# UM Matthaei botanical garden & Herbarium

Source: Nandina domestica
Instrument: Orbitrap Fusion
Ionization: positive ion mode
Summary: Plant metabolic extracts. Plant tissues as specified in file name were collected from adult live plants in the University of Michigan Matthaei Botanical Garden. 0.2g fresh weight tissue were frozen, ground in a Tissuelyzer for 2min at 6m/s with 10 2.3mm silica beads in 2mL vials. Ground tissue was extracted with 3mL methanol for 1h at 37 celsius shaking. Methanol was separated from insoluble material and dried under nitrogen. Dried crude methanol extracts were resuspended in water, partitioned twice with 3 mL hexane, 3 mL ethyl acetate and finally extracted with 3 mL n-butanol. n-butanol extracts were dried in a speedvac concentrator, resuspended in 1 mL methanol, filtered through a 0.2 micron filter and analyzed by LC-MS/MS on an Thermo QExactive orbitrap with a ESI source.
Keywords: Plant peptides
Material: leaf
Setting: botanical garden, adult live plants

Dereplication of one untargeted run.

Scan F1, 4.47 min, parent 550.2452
m=550.2441 i=1000 "C31H36NO8+ precursor"
m=520.2347 i=51 "C30H34NO7+ loss of CH2O"
m=505.1825 i=57
m=475.1741 i=61 "C28H27O7+ loss of C3H9NO"
m=307.0970 i=61 "C19H15O4+"
m=297.1132 i=53 "C18H17O4+"
m=295.0969 i=222 "C18H15O4+"
m=293.1170 i=218 "C19H17O3+"
m=291.1013 i=181 "C19H15O3+"
m=279.1015 i=47 "C18H15O3+"
m=277.0861 i=82 "C18H13O3+"
m=183.0654 i=87 "C9H11O4+"
m=167.0704 i=87 "C9H11O3+"
m=58.0659 i=520 "C3H8N+"
Assignment: Composition C31H36NO8+; not identified further. Class: Isoflavonoids.

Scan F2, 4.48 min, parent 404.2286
m=225.1484 i=185 "C13H21O3+"
m=207.1380 i=1000 "C13H19O2+"
m=179.1429 i=187 "C12H19O+"
m=163.1117 i=208 "C11H15O+"
m=161.1324 i=339 "C12H17+"
m=127.0755 i=686 "C7H11O2+"
m=123.0806 i=182 "C8H11O+"
m=121.1015 i=237 "C9H13+"
m=119.0857 i=138 "C9H11+"
m=113.0600 i=351 "C6H9O2+"
m=99.0810 i=108 "C6H11O+"
m=95.0860 i=466 "C7H11+"
m=85.0653 i=162 "C5H9O+"
m=69.0342 i=170 "C4H5O+"
Assignment: C19H34NO8+; most likely C19H30O8 as [M+NH4]+. No structure assigned.

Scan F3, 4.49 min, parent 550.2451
m=550.2439 i=1000 "C31H36NO8+ precursor"
m=520.2330 i=50 "C30H34NO7+ loss of CH2O"
m=505.1801 i=69
m=307.0959 i=51 "C19H15O4+"
m=297.1126 i=58 "C18H17O4+"
m=295.0966 i=206 "C18H15O4+"
m=293.1168 i=193 "C19H17O3+"
m=291.1013 i=165 "C19H15O3+"
m=279.1007 i=48 "C18H15O3+"
m=277.0863 i=91 "C18H13O3+"
m=183.0652 i=84 "C9H11O4+"
m=167.0702 i=68 "C9H11O3+"
m=123.0444 i=75 "C7H7O2+"
m=58.0659 i=510 "C3H8N+"
Assignment: Composition C31H36NO8+; not identified further. Class: Isoflavonoids.

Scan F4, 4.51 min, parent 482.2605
m=295.1015 i=19
m=259.0815 i=17
m=153.1274 i=1000 "C10H17O+"
m=145.0495 i=32
m=135.1169 i=94 "C10H15+"
m=133.0496 i=246 "C5H9O4+"
m=115.0392 i=241 "C5H7O3+"
m=97.0288 i=83 "C5H5O2+"
m=93.0703 i=29
m=87.0446 i=62 "C4H7O2+"
m=85.0290 i=34
m=81.0704 i=24
m=71.0498 i=27
m=69.0342 i=33
Assignment: C21H40NO11+; most likely C21H36O11 as [M+NH4]+. No structure assigned.
Structure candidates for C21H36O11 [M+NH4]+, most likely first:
C=CC1(C)CCC(C(C)(C)OC2OC(COC3OCC(O)(CO)C3O)C(O)C(O)C2O)O1 0.13
CC1(C)C2CCC(O)(COC3OC(COC4OCC(O)(CO)C4O)C(O)C(O)C3O)C1C2 0.04
CC1(C)OC2(C)CCC1CC2OC1OC(COC2OCC(O)(CO)C2O)C(O)C(O)C1O 0.04
Linalool oxide D 3-[apiosyl-(1->6)-glucoside], C=CC1(C)CCC(OC2OC(COC3OCC(O)(CO)C3O)C(O)C(O)C2O)C(C)(C)O1 0.04
something else 0.75

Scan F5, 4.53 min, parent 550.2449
m=550.2453 i=1000 "C31H36NO8+ precursor"
m=505.1880 i=44 "C29H29O8+ loss of C2H7N"
m=475.1772 i=43 "C28H27O7+ loss of C3H9NO"
m=297.1128 i=43 "C18H17O4+"
m=295.0969 i=197 "C18H15O4+"
m=293.1159 i=181
m=291.1009 i=170 "C19H15O3+"
m=279.1024 i=43 "C18H15O3+"
m=277.0873 i=67 "C18H13O3+"
m=183.0650 i=85 "C9H11O4+"
m=181.0498 i=49 "C9H9O4+"
m=167.0708 i=77 "C9H11O3+"
m=123.0443 i=67 "C7H7O2+"
m=58.0659 i=426 "C3H8N+"
Assignment: Composition C31H36NO8+; not identified further. Class: Isoflavonoids.

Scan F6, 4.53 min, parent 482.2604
m=295.1022 i=20 "C11H19O9+"
m=153.1274 i=1000 "C10H17O+"
m=145.0495 i=28 "C6H9O4+"
m=135.1169 i=103 "C10H15+"
m=133.0496 i=247 "C5H9O4+"
m=115.0392 i=237 "C5H7O3+"
m=107.0858 i=15 "C8H11+"
m=97.0288 i=81 "C5H5O2+"
m=93.0703 i=33 "C7H9+"
m=87.0446 i=63 "C4H7O2+"
m=85.0289 i=35 "C4H5O2+"
m=81.0704 i=25 "C6H9+"
m=71.0498 i=31
m=69.0342 i=32 "C4H5O+"
Assignment: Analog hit: a known compound | CC(O)C=CC1C(C)CC(OC2OC(COC3OCC(O)(CO)C3O)C(O)C(O)C2O)CC1(C)C | [M+NH4]+ | delta -42.0470 | -C3H6. So [M+NH4]+ of C21H36O11. Treat the relationship as a lead only.

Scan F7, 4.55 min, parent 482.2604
m=295.1024 i=22
m=153.1274 i=1000 "C10H17O+"
m=145.0497 i=30
m=135.1169 i=92 "C10H15+"
m=133.0496 i=226 "C5H9O4+"
m=115.0392 i=236 "C5H7O3+"
m=107.0856 i=19
m=97.0289 i=80 "C5H5O2+"
m=93.0702 i=29
m=87.0446 i=61 "C4H7O2+"
m=85.0290 i=33
m=81.0704 i=24
m=71.0499 i=31
m=69.0342 i=31
Assignment: C21H40NO11+; most likely C21H36O11 as [M+NH4]+. No structure assigned.
Structure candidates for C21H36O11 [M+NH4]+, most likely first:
C=CC1(C)CCC(C(C)(C)OC2OC(COC3OCC(O)(CO)C3O)C(O)C(O)C2O)O1 0.13
CC1(C)C2CCC(O)(COC3OC(COC4OCC(O)(CO)C4O)C(O)C(O)C3O)C1C2 0.04
CC1(C)OC2(C)CCC1CC2OC1OC(COC2OCC(O)(CO)C2O)C(O)C(O)C1O 0.04
Linalool oxide D 3-[apiosyl-(1->6)-glucoside], C=CC1(C)CCC(OC2OC(COC3OCC(O)(CO)C3O)C(O)C(O)C2O)C(C)(C)O1 0.04
something else 0.75

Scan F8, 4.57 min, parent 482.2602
m=295.1031 i=23
m=153.1274 i=1000 "C10H17O+"
m=145.0496 i=29
m=135.1168 i=93 "C10H15+"
m=133.0496 i=221 "C5H9O4+"
m=115.0392 i=207 "C5H7O3+"
m=107.0858 i=20
m=97.0287 i=70 "C5H5O2+"
m=93.0704 i=23
m=87.0446 i=52 "C4H7O2+"
m=85.0290 i=36
m=81.0704 i=30
m=71.0498 i=32
m=69.0343 i=23
Assignment: C21H40NO11+; most likely C21H36O11 as [M+NH4]+. No structure assigned.
Structure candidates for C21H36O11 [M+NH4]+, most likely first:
C=CC1(C)CCC(C(C)(C)OC2OC(COC3OCC(O)(CO)C3O)C(O)C(O)C2O)O1 0.13
CC1(C)C2CCC(O)(COC3OC(COC4OCC(O)(CO)C4O)C(O)C(O)C3O)C1C2 0.04
CC1(C)OC2(C)CCC1CC2OC1OC(COC2OCC(O)(CO)C2O)C(O)C(O)C1O 0.04
Linalool oxide D 3-[apiosyl-(1->6)-glucoside], C=CC1(C)CCC(OC2OC(COC3OCC(O)(CO)C3O)C(O)C(O)C2O)C(C)(C)O1 0.04
something else 0.75

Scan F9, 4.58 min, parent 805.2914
m=805.2916 i=139 "C39H49O18+ precursor"
m=643.2364 i=615 "C33H39O13+"
m=417.1553 i=387 "C22H25O8+"
m=415.1383 i=122 "C22H23O8+"
m=387.1444 i=169 "C21H23O7+"
m=385.1277 i=1000 "C21H21O7+"
m=357.1318 i=200 "C20H21O6+"
m=235.0967 i=227 "C13H15O4+"
m=233.0810 i=189 "C13H13O4+"
m=205.0859 i=123 "C12H13O3+"
m=181.0492 i=455 "C9H9O4+"
m=177.0541 i=114 "C10H9O3+"
m=173.0599 i=122 "C11H9O2+"
m=167.0703 i=555 "C9H11O3+"
Assignment: Composition C39H49O18+; not identified further. Class: Lignan glycosides.

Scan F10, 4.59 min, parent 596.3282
m=288.0582 i=535
m=287.0551 i=474 "C15H11O6+"
m=237.1846 i=213 "C15H25O2+"
m=219.1743 i=994 "C15H23O+"
m=201.1638 i=276 "C15H21+"
m=167.1431 i=527 "C11H19O+"
m=147.1170 i=246 "C11H15+"
m=145.0496 i=388 "C6H9O4+"
m=143.1067 i=1000 "C8H15O2+"
m=133.1012 i=688 "C10H13+"
m=125.0962 i=488 "C8H13O+"
m=85.0289 i=442 "C4H5O2+"
m=81.0704 i=189 "C6H9+"
m=71.0497 i=219 "C4H7O+"
Assignment: C27H50NO13+; most likely C27H46O13 as [M+NH4]+. No structure assigned.

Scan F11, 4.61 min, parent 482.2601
m=259.0816 i=17
m=163.0392 i=31
m=153.1273 i=1000 "C10H17O+"
m=145.0495 i=36
m=135.1168 i=116 "C10H15+"
m=133.0495 i=113 "C5H9O4+"
m=127.0391 i=22
m=115.0393 i=144 "C5H7O3+"
m=107.0860 i=24
m=97.0290 i=58 "C5H5O2+"
m=93.0702 i=25
m=87.0447 i=28
m=85.0289 i=36
m=81.0704 i=37
Assignment: C21H40NO11+; most likely C21H36O11 as [M+NH4]+. No structure assigned.
Structure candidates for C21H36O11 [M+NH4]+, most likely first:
C=CC1(C)CCC(C(C)(C)OC2OC(COC3OCC(O)(CO)C3O)C(O)C(O)C2O)O1 0.13
CC1(C)C2CCC(O)(COC3OC(COC4OCC(O)(CO)C4O)C(O)C(O)C3O)C1C2 0.04
CC1(C)OC2(C)CCC1CC2OC1OC(COC2OCC(O)(CO)C2O)C(O)C(O)C1O 0.04
Linalool oxide D 3-[apiosyl-(1->6)-glucoside], C=CC1(C)CCC(OC2OC(COC3OCC(O)(CO)C3O)C(O)C(O)C2O)C(C)(C)O1 0.04
something else 0.75

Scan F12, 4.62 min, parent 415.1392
m=415.1387 i=87 "C22H23O8+ precursor"
m=387.1436 i=333 "C21H23O7+ loss of CO"
m=374.1591 i=75
m=329.1015 i=149 "C18H17O6+ loss of C4H6O2"
m=261.0764 i=58 "C14H13O5+"
m=233.0806 i=353 "C13H13O4+"
m=229.0493 i=30
m=205.0859 i=70 "C12H13O3+"
m=201.0545 i=205 "C12H9O3+"
m=195.0651 i=70 "C10H11O4+"
m=181.0494 i=512 "C9H9O4+"
m=173.0602 i=24
m=167.0702 i=1000 "C9H11O3+"
m=107.0494 i=143 "C7H7O+"
Assignment: Composition C22H23O8+; not identified further.

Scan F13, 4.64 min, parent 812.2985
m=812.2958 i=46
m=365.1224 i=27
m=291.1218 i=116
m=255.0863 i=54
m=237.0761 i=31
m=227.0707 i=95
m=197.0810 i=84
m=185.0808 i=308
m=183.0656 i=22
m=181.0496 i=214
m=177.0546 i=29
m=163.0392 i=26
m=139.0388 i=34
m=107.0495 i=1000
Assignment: No annotation.

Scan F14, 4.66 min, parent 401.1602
m=401.1600 i=912 "C22H25O7+ precursor"
m=383.1491 i=342 "C22H23O6+ loss of H2O"
m=369.1331 i=272 "C21H21O6+ loss of CH4O"
m=351.1226 i=153 "C21H19O5+ loss of CH6O2"
m=337.1068 i=259 "C20H17O5+ loss of C2H8O2"
m=330.1099 i=444 "C18H18O6+•"
m=247.0966 i=139 "C14H15O4+"
m=231.1016 i=1000 "C14H15O3+"
m=219.1015 i=895 "C13H15O3+"
m=218.0938 i=402 "C13H14O3+•"
m=217.0859 i=616 "C13H13O3+"
m=187.0754 i=218 "C12H11O2+"
m=183.0653 i=639 "C9H11O4+"
m=167.0703 i=451 "C9H11O3+"
Assignment: Composition C22H25O7+; not identified further.

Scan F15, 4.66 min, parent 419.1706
m=401.1594 i=1000 "C22H25O7+ loss of H2O"
m=369.1335 i=196 "C21H21O6+ loss of CH6O2"
m=337.1076 i=167 "C20H17O5+ loss of C2H10O3"
m=231.1015 i=644 "C14H15O3+"
m=223.0594 i=86 "C11H11O5+"
m=219.1015 i=819 "C13H15O3+"
m=218.0936 i=260 "C13H14O3+•"
m=217.0859 i=365 "C13H13O3+"
m=205.0857 i=190 "C12H13O3+"
m=187.0754 i=132 "C12H11O2+"
m=183.0653 i=445 "C9H11O4+"
m=173.0600 i=105 "C11H9O2+"
m=167.0702 i=163 "C9H11O3+"
m=151.0388 i=88 "C8H7O3+"
Assignment: C22H27O8+; most likely C22H26O8 as [M+H]+. No structure assigned.
Structure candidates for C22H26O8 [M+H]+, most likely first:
syringaresinol, COc1cc(C2OCC3C(c4cc(OC)c(O)c(OC)c4)OCC23)cc(OC)c1O 0.30
COc1cc2c(c(OC)c1O)C1c3c(cc(OC)c(O)c3OC)OCC(C2)C1CO 0.08
COc1cc2c(c(OC)c1O)OCC1Cc3cc(OC)c(O)c(OC)c3C2C1CO 0.04
something else 0.58

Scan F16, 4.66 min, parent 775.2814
m=775.2817 i=376 "C38H47O17+ precursor"
m=613.2260 i=295 "C32H37O12+"
m=417.1524 i=272
m=415.1433 i=149 "C15H27O13+"
m=387.1433 i=343 "C21H23O7+"
m=385.1275 i=1000 "C21H21O7+"
m=357.1328 i=275 "C20H21O6+"
m=235.0977 i=275 "C13H15O4+"
m=233.0812 i=173 "C13H13O4+"
m=207.0646 i=250 "C11H11O4+"
m=181.0493 i=500 "C9H9O4+"
m=175.1488 i=155 "C13H19+"
m=173.0605 i=130 "C11H9O2+"
m=167.0701 i=721 "C9H11O3+"
Assignment: Composition C38H47O17+; not identified further. Class: Lignan glycosides.

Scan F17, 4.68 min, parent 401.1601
m=401.1598 i=879 "C22H25O7+ precursor"
m=383.1489 i=260 "C22H23O6+ loss of H2O"
m=369.1333 i=240 "C21H21O6+ loss of CH4O"
m=351.1230 i=121 "C21H19O5+ loss of CH6O2"
m=337.1071 i=260 "C20H17O5+ loss of C2H8O2"
m=330.1096 i=299 "C18H18O6+•"
m=305.0815 i=120 "C19H13O4+ loss of C3H12O3"
m=231.1016 i=1000 "C14H15O3+"
m=219.1015 i=948 "C13H15O3+"
m=218.0940 i=496 "C13H14O3+•"
m=217.0860 i=587 "C13H13O3+"
m=187.0755 i=226 "C12H11O2+"
m=183.0654 i=659 "C9H11O4+"
m=167.0703 i=385 "C9H11O3+"
Assignment: Composition C22H25O7+; not identified further.

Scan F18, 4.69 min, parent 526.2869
m=167.1431 i=1000 "C11H19O+"
m=163.0752 i=25
m=163.0602 i=48 "C6H11O5+"
m=149.1326 i=123 "C11H17+"
m=145.0497 i=113 "C6H9O4+"
m=127.0392 i=48 "C6H7O3+"
m=121.1013 i=17
m=121.0291 i=14
m=109.1014 i=28
m=107.0858 i=25
m=97.0288 i=22
m=95.0860 i=65 "C7H11+"
m=85.0290 i=108 "C4H5O2+"
m=71.0498 i=42 "C4H7O+"
Assignment: C23H44NO12+; most likely C23H40O12 as [M+NH4]+. No structure assigned.

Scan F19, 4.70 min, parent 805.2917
m=805.2929 i=180 "C39H49O18+ precursor"
m=643.2377 i=613 "C33H39O13+"
m=417.1516 i=279
m=415.1398 i=106 "C22H23O8+"
m=397.1297 i=99 "C22H21O7+"
m=387.1443 i=171 "C21H23O7+"
m=385.1279 i=1000 "C21H21O7+"
m=357.1328 i=304 "C20H21O6+"
m=235.0954 i=208
m=233.0806 i=250 "C13H13O4+"
m=181.0498 i=606 "C9H9O4+"
m=177.0555 i=112 "C10H9O3+"
m=173.0600 i=100 "C11H9O2+"
m=167.0702 i=626 "C9H11O3+"
Assignment: Composition C39H49O18+; not identified further. Class: Lignan glycosides.

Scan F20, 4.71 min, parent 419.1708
m=401.1594 i=1000 "C22H25O7+ loss of H2O"
m=369.1330 i=178 "C21H21O6+ loss of CH6O2"
m=249.1117 i=222 "C14H17O4+"
m=231.1014 i=567 "C14H15O3+"
m=219.1015 i=712 "C13H15O3+"
m=218.0950 i=141 "C13H14O3+•"
m=217.0865 i=334 "C13H13O3+"
m=209.0805 i=224 "C11H13O4+"
m=191.0705 i=103 "C11H11O3+"
m=187.0763 i=119 "C12H11O2+"
m=183.0653 i=397 "C9H11O4+"
m=181.0494 i=219 "C9H9O4+"
m=177.0549 i=247 "C10H9O3+"
m=167.0703 i=313 "C9H11O3+"
Assignment: C22H27O8+; most likely C22H26O8 as [M+H]+. No structure assigned.
Structure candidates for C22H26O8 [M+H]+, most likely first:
syringaresinol, COc1cc(C2OCC3C(c4cc(OC)c(O)c(OC)c4)OCC23)cc(OC)c1O 0.30
COc1cc2c(c(OC)c1O)C1c3c(cc(OC)c(O)c3OC)OCC(C2)C1CO 0.08
COc1cc2c(c(OC)c1O)OCC1Cc3cc(OC)c(O)c(OC)c3C2C1CO 0.04
something else 0.58

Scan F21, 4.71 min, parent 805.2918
m=805.2959 i=138 "C39H49O18+ precursor"
m=643.2377 i=594 "C33H39O13+"
m=417.1530 i=218 "C22H25O8+"
m=403.1390 i=98 "C21H23O8+"
m=387.1433 i=178 "C21H23O7+"
m=385.1280 i=1000 "C21H21O7+"
m=357.1330 i=240 "C20H21O6+"
m=235.0961 i=205 "C13H15O4+"
m=233.0804 i=225 "C13H13O4+"
m=209.0807 i=112 "C11H13O4+"
m=205.0865 i=102 "C12H13O3+"
m=181.0493 i=575 "C9H9O4+"
m=177.0546 i=120 "C10H9O3+"
m=167.0703 i=579 "C9H11O3+"
Assignment: Composition C39H49O18+; not identified further. Class: Lignan glycosides.

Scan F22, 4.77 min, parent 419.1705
m=401.1592 i=1000 "C22H25O7+ loss of H2O"
m=265.1054 i=39
m=221.0807 i=89 "C12H13O4+"
m=219.1013 i=274 "C13H15O3+"
m=212.1728 i=40
m=209.0807 i=165 "C11H13O4+"
m=205.0862 i=32
m=187.0755 i=122 "C12H11O2+"
m=181.0846 i=43
m=181.0495 i=533 "C9H9O4+"
m=177.0545 i=88 "C10H9O3+"
m=167.0701 i=93 "C9H11O3+"
m=159.0804 i=44 "C11H11O+"
m=55.0185 i=33
Assignment: C22H27O8+; most likely C22H26O8 as [M+H]+. No structure assigned.
Structure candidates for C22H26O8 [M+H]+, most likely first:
syringaresinol, COc1cc(C2OCC3C(c4cc(OC)c(O)c(OC)c4)OCC23)cc(OC)c1O 0.08
COc1cc(C(=O)C2COC(c3cc(OC)c(O)c(OC)c3)C2C)cc(OC)c1O (in silico) 0.04
something else 0.88

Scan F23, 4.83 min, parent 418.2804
m=400.1133 i=362
m=358.1035 i=353
m=331.0924 i=115
m=313.0820 i=354
m=295.0713 i=219
m=271.0707 i=189
m=211.1692 i=1000 "C13H23O2+"
m=193.1588 i=314 "C13H21O+"
m=181.0488 i=115 "C9H9O4+"
m=175.1479 i=130 "C13H19+"
m=167.0702 i=204 "C9H11O3+"
m=135.1170 i=224 "C10H15+"
m=119.0857 i=146 "C9H11+"
m=109.1013 i=160 "C8H13+"
Assignment: C21H40NO7+; most likely C21H36O7 as [M+NH4]+. No structure assigned.

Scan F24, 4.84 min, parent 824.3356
m=417.1547 i=190 "C22H25O8+"
m=399.1463 i=76
m=263.0912 i=226 "C14H15O5+"
m=245.0810 i=66 "C14H13O4+"
m=233.0806 i=75 "C13H13O4+"
m=209.0808 i=1000 "C11H13O4+"
m=207.0662 i=78 "C11H11O4+"
m=191.0701 i=462 "C11H11O3+"
m=181.0858 i=195 "C10H13O3+"
m=181.0492 i=238 "C9H9O4+"
m=177.0551 i=243 "C10H9O3+"
m=167.0712 i=140 "C9H11O3+"
m=149.0602 i=150 "C9H9O2+"
m=107.0499 i=141 "C7H7O+"
Assignment: C39H54NO18+; most likely C39H50O18 as [M+NH4]+. No structure assigned. Class: Lignan glycosides.
Structure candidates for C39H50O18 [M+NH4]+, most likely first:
COc1cc(C2OCC3C(c4cc(OC)c(OC(CO)C(O)c5cc(OC)c(OC6OC(CO)C(O)C(O)C6O)c(OC)c5)c(OC)c4)OCC23)cc(OC)c1O 0.09
COc1cc(C(O)C(CO)Oc2c(OC)cc(C3OCC4C(c5cc(OC)c(OC6OC(CO)C(O)C(O)C6O)c(OC)c5)OCC34)cc2OC)cc(OC)c1O 0.07
something else 0.84

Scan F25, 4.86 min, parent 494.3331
m=494.3320 i=380 "C24H48NO9+ precursor"
m=476.3212 i=39
m=332.2792 i=1000 "C18H38NO4+"
m=314.2690 i=254 "C18H36NO3+"
m=296.2581 i=130 "C18H34NO2+"
m=278.2472 i=77
m=145.0494 i=78 "C6H9O4+"
m=135.1169 i=94 "C10H15+"
m=127.0390 i=61 "C6H7O3+"
m=107.0859 i=106 "C8H11+"
m=97.0289 i=38
m=93.0703 i=65 "C7H9+"
m=85.0289 i=125 "C4H5O2+"
m=60.0452 i=253 "C2H6NO+"
Assignment: Composition C24H48NO9+; not identified further. Class: Fatty Acyls.

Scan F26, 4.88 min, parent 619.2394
m=457.1829 i=321
m=429.1913 i=163 "C24H29O7+"
m=351.1437 i=217 "C18H23O7+"
m=313.1424 i=113 "C19H21O4+"
m=295.1321 i=382 "C19H19O3+"
m=267.1376 i=790 "C18H19O2+"
m=249.1272 i=188 "C18H17O+"
m=239.1421 i=159 "C17H19O+"
m=197.0959 i=124 "C14H13O+"
m=177.0541 i=260 "C10H9O3+"
m=161.0959 i=246 "C11H13O+"
m=128.0706 i=130
m=127.0391 i=118 "C6H7O3+"
m=107.0495 i=1000 "C7H7O+"
Assignment: Composition C31H39O13+; not identified further.

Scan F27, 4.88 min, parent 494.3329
m=494.3327 i=298 "C24H48NO9+ precursor"
m=332.2793 i=1000 "C18H38NO4+"
m=314.2692 i=335 "C18H36NO3+"
m=296.2587 i=170 "C18H34NO2+"
m=278.2486 i=82
m=165.1272 i=179 "C11H17O+"
m=145.0496 i=191 "C6H9O4+"
m=135.1170 i=235 "C10H15+"
m=127.0389 i=82 "C6H7O3+"
m=107.0860 i=224 "C8H11+"
m=107.0494 i=229 "C7H7O+"
m=93.0704 i=199 "C7H9+"
m=85.0287 i=253 "C4H5O2+"
m=60.0451 i=274 "C2H6NO+"
Assignment: Composition C24H48NO9+; not identified further. Class: Fatty Acyls.

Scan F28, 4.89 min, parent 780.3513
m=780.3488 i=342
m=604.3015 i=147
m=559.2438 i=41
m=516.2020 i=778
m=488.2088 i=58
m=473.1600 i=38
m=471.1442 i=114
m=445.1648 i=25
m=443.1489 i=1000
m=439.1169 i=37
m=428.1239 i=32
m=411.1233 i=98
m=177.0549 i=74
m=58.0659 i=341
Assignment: Unknown.

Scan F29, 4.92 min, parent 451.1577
m=451.1574 i=1000 "C20H28NaO10+ precursor"
m=433.1469 i=128 "C20H26NaO9+ loss of H2O"
m=405.1513 i=60 "C19H26NaO8+ loss of CH2O2"
m=377.0841 i=346 "C16H18NaO9+ loss of C4H10O"
m=359.0739 i=76
m=331.0789 i=11
m=289.1540 i=55
m=277.1057 i=9
m=217.0835 i=17 "C11H14NaO3+"
m=215.0528 i=11
m=197.0424 i=15 "C7H10NaO5+"
m=159.0413 i=9
m=108.0529 i=22
m=107.0496 i=61 "C7H7O+"
Assignment: C20H28NaO10+; most likely C20H28O10 as [M+Na]+. No structure assigned. Class: Organooxygen compounds.

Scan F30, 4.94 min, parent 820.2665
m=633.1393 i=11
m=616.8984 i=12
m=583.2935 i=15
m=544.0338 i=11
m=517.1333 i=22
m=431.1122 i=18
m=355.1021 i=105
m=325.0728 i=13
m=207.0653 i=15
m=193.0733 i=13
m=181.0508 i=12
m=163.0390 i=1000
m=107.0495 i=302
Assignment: Unknown.
